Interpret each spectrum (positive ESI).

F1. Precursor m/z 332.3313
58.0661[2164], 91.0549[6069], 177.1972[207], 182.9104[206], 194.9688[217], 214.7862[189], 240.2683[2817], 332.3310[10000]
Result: [M]+ of C23H42N: Benzyl-dimethyl-tetradecylammonium, CCCCCCCCCCCCCC[N+](C)(C)Cc1ccccc1, or an isomer much like it. Estimated probability 0.96. RT 37.9 min.
Fragment ions: 58.0661 = C3H8N+; 91.0549 = C7H7+; 332.3310 = C23H42N+ (precursor)
Ranked candidates for C23H42N [M]+: Benzyl-dimethyl-tetradecylammonium, CCCCCCCCCCCCCC[N+](C)(C)Cc1ccccc1, p=96%; something else, p=4%

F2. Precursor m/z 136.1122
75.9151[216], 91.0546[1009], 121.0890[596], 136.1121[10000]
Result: The ion is C9H14N+. Estimated probability 1.00. RT 35.3 min.
Fragment ions: 91.0546 = C7H7+ (loss of C2H7N); 121.0890 = C8H11N+•; 136.1121 = C9H14N+ (precursor)

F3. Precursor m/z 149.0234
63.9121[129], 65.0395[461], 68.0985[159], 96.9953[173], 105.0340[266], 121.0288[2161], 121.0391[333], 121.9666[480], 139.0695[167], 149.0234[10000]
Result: The ion is C8H5O3+. Estimated probability 1.00. RT 37.1 min.
Fragment ions: 65.0395 = C5H5+ (loss of C3O3); 105.0340 = C7H5O+ (loss of CO2); 121.0288 = C7H5O2+ (loss of CO); 149.0234 = C8H5O3+ (precursor)

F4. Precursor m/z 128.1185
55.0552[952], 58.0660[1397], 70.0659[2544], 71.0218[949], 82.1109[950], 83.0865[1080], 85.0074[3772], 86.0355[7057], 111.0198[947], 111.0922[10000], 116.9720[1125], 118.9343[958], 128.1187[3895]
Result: The ion is C6H14N3+. Estimated probability 0.99. RT 33.7 min.
Fragment ions: 55.0552 = C4H7+ (loss of C2H7N3); 58.0660 = C3H8N+ (loss of C3H6N2); 70.0659 = C4H8N+ (loss of C2H6N2); 111.0922 = C6H11N2+ (loss of NH3); 128.1187 = C6H14N3+ (precursor)
Ranked candidates for C6H13N3 [M+H]+: 3-(3-aminopropylamino)propanenitrile, N#CCCNCCCN, p=12%; (2-methyl-1,4,5,6-tetrahydropyrimidin-6-yl)methanamine, CC1=NCCC(CN)N1, p=4%; something else, p=84%

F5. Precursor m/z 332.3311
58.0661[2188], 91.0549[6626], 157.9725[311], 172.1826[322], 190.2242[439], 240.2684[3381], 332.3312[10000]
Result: [M]+ of C23H42N: Benzyl-dimethyl-tetradecylammonium, CCCCCCCCCCCCCC[N+](C)(C)Cc1ccccc1, or an isomer much like it. Likely class: Benzene and substituted derivatives. Estimated probability 0.96. RT 37.7 min.
Fragment ions: 58.0661 = C3H8N+; 91.0549 = C7H7+; 332.3312 = C23H42N+ (precursor)
Ranked candidates for C23H42N [M]+: Benzyl-dimethyl-tetradecylammonium, CCCCCCCCCCCCCC[N+](C)(C)Cc1ccccc1, p=96%; something else, p=4%

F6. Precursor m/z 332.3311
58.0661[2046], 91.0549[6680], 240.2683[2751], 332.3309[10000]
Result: [M]+ of C23H42N: Benzyl-dimethyl-tetradecylammonium, CCCCCCCCCCCCCC[N+](C)(C)Cc1ccccc1, or an isomer much like it. Estimated probability 0.96. RT 35.5 min.
Fragment ions: 58.0661 = C3H8N+; 91.0549 = C7H7+; 332.3309 = C23H42N+ (precursor)
Ranked candidates for C23H42N [M]+: Benzyl-dimethyl-tetradecylammonium, CCCCCCCCCCCCCC[N+](C)(C)Cc1ccccc1, p=96%; something else, p=4%

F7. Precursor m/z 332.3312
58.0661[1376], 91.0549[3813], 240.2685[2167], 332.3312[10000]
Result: [M]+ of C23H42N: Benzyl-dimethyl-tetradecylammonium, CCCCCCCCCCCCCC[N+](C)(C)Cc1ccccc1, or an isomer much like it. Likely class: Benzene and substituted derivatives. Estimated probability 0.97. RT 35.7 min.
Fragment ions: 58.0661 = C3H8N+; 91.0549 = C7H7+; 332.3312 = C23H42N+ (precursor)
Ranked candidates for C23H42N [M]+: Benzyl-dimethyl-tetradecylammonium, CCCCCCCCCCCCCC[N+](C)(C)Cc1ccccc1, p=97%; something else, p=3%

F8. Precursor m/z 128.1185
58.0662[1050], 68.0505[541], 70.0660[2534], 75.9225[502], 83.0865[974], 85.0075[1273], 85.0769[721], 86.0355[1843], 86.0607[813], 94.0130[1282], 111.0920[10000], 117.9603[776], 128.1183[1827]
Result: The ion is C6H14N3+. Estimated probability 0.99. RT 37.5 min.
Fragment ions: 58.0662 = C3H8N+ (loss of C3H6N2); 68.0505 = C4H6N+ (loss of C2H8N2); 70.0660 = C4H8N+ (loss of C2H6N2); 85.0769 = C4H9N2+ (loss of C2H5N); 111.0920 = C6H11N2+ (loss of NH3); 128.1183 = C6H14N3+ (precursor)
Ranked candidates for C6H13N3 [M+H]+: 3-(3-aminopropylamino)propanenitrile, N#CCCNCCCN, p=12%; (2-methyl-1,4,5,6-tetrahydropyrimidin-6-yl)methanamine, CC1=NCCC(CN)N1, p=4%; something else, p=84%

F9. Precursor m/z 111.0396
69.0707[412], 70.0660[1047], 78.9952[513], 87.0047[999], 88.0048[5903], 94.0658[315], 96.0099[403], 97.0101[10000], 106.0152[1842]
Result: Unknown. RT 33.9 min.

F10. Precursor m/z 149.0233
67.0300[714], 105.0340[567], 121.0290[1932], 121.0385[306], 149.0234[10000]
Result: The ion is C8H5O3+. Estimated probability 1.00. RT 38.0 min.
Fragment ions: 105.0340 = C7H5O+ (loss of CO2); 121.0290 = C7H5O2+ (loss of CO); 149.0234 = C8H5O3+ (precursor)

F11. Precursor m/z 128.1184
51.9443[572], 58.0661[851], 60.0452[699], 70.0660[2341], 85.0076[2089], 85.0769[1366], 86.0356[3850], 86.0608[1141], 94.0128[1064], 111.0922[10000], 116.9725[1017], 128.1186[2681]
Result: The ion is C6H14N3+. Estimated probability 0.99. RT 38.0 min.
Fragment ions: 58.0661 = C3H8N+ (loss of C3H6N2); 70.0660 = C4H8N+ (loss of C2H6N2); 85.0769 = C4H9N2+ (loss of C2H5N); 111.0922 = C6H11N2+ (loss of NH3); 128.1186 = C6H14N3+ (precursor)
Ranked candidates for C6H13N3 [M+H]+: 3-(3-aminopropylamino)propanenitrile, N#CCCNCCCN, p=12%; (2-methyl-1,4,5,6-tetrahydropyrimidin-6-yl)methanamine, CC1=NCCC(CN)N1, p=4%; something else, p=84%

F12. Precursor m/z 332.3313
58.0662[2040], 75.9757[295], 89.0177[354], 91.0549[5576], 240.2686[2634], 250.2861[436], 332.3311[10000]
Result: [M]+ of C23H42N: Benzyl-dimethyl-tetradecylammonium, CCCCCCCCCCCCCC[N+](C)(C)Cc1ccccc1, or an isomer much like it. Estimated probability 0.96. RT 37.5 min.
Fragment ions: 58.0662 = C3H8N+; 91.0549 = C7H7+; 332.3311 = C23H42N+ (precursor)
Ranked candidates for C23H42N [M]+: Benzyl-dimethyl-tetradecylammonium, CCCCCCCCCCCCCC[N+](C)(C)Cc1ccccc1, p=96%; something else, p=4%

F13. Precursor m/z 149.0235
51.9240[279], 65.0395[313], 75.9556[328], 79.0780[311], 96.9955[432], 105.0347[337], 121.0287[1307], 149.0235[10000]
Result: The ion is C8H5O3+. Estimated probability 0.99. RT 33.9 min.
Fragment ions: 65.0395 = C5H5+ (loss of C3O3); 105.0347 = C7H5O+ (loss of CO2); 121.0287 = C7H5O2+ (loss of CO); 149.0235 = C8H5O3+ (precursor)

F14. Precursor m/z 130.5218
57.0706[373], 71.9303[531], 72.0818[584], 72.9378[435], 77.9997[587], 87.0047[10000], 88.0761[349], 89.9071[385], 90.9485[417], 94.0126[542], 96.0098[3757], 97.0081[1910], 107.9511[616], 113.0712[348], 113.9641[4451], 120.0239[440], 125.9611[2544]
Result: No confident match or formula. RT 36.7 min.

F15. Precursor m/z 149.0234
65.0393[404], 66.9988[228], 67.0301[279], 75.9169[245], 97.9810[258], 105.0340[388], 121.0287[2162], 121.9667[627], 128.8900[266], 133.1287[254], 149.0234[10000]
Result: The ion is C8H5O3+. Estimated probability 0.99. RT 34.4 min.
Fragment ions: 65.0393 = C5H5+ (loss of C3O3); 105.0340 = C7H5O+ (loss of CO2); 121.0287 = C7H5O2+ (loss of CO); 149.0234 = C8H5O3+ (precursor)

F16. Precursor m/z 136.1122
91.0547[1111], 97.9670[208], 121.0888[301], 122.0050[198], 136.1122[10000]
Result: The ion is C9H14N+. Estimated probability 1.00. RT 37.3 min.
Fragment ions: 91.0547 = C7H7+ (loss of C2H7N); 121.0888 = C8H11N+•; 136.1122 = C9H14N+ (precursor)

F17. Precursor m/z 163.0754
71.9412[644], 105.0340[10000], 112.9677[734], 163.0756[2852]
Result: Ion C10H11O2+, likely [M+H]+ of C10H10O2; structure open. Estimated probability 0.92. RT 34.3 min.
Fragment ions: 105.0340 = C7H5O+ (loss of C3H6O); 163.0756 = C10H11O2+ (precursor)
Ranked candidates for C10H10O2 [M+H]+: Allyl benzoate, C=CCOC(=O)c1ccccc1, p=35%; Benzoylacetone, CC(=O)CC(=O)c1ccccc1, p=6%; 1-(7-methoxycyclohepta-1,3,4,6-tetraen-1-yl)ethanone, COC1=CC=C=CC=C1C(C)=O, p=4%; something else, p=55%

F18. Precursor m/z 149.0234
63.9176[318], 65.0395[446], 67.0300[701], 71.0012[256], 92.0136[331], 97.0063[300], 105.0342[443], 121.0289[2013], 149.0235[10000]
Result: The ion is C8H5O3+. Estimated probability 0.99. RT 34.2 min.
Fragment ions: 65.0395 = C5H5+ (loss of C3O3); 105.0342 = C7H5O+ (loss of CO2); 121.0289 = C7H5O2+ (loss of CO); 149.0235 = C8H5O3+ (precursor)

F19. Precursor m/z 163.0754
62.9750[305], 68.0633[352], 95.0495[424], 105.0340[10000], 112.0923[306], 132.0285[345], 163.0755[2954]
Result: Ion C10H11O2+, likely [M+H]+ of C10H10O2; structure open. Estimated probability 0.98. RT 34.7 min.
Fragment ions: 95.0495 = C6H7O+ (loss of C4H4O); 105.0340 = C7H5O+ (loss of C3H6O); 163.0755 = C10H11O2+ (precursor)
Ranked candidates for C10H10O2 [M+H]+: Benzoylacetone, CC(=O)CC(=O)c1ccccc1, p=43%; Allyl benzoate, C=CCOC(=O)c1ccccc1, p=14%; 1-(7-methoxycyclohepta-1,3,4,6-tetraen-1-yl)ethanone, COC1=CC=C=CC=C1C(C)=O, p=4%; something else, p=39%

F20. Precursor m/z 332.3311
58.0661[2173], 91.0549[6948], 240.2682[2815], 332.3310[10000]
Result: [M]+ of C23H42N: Benzyl-dimethyl-tetradecylammonium, CCCCCCCCCCCCCC[N+](C)(C)Cc1ccccc1, or an isomer much like it. Estimated probability 0.96. RT 38.1 min.
Fragment ions: 58.0661 = C3H8N+; 91.0549 = C7H7+; 332.3310 = C23H42N+ (precursor)
Ranked candidates for C23H42N [M]+: Benzyl-dimethyl-tetradecylammonium, CCCCCCCCCCCCCC[N+](C)(C)Cc1ccccc1, p=96%; something else, p=4%

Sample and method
Acquired on: Q Exactive
Run type: blank
Method: iterative inclusion list acquisition
Project: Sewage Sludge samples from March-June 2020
